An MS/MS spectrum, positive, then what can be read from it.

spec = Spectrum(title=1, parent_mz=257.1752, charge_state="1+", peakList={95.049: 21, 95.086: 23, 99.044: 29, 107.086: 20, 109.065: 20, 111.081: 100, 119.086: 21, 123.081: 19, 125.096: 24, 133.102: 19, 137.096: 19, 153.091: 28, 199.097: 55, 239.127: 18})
Composition C14H25O4+; not identified further. Elutes at 160 s.
Annotated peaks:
- 95.049 = C6H7O+ loss of C8H18O3
- 95.086 = C7H11+ loss of C7H14O4
- 99.044 = C5H7O2+ loss of C9H18O2
- 107.086 = C8H11+ loss of C6H14O4
- 109.065 = C7H9O+ loss of C7H16O3
- 111.081 = C7H11O+ loss of C7H14O3
- 119.086 = C9H11+ loss of C5H14O4
- 137.096 = C9H13O+ loss of C5H12O3
- 153.091 = C9H13O2+ loss of C5H12O2
- 199.097 = C10H15O4+ loss of C4H10

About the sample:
Source given for the study: Homo sapiens
Mass spectrometer: Q Exactive
Material: surface swab
Extract: ethanol
Setting: house
Study: Homechem LCMS data
Keywords: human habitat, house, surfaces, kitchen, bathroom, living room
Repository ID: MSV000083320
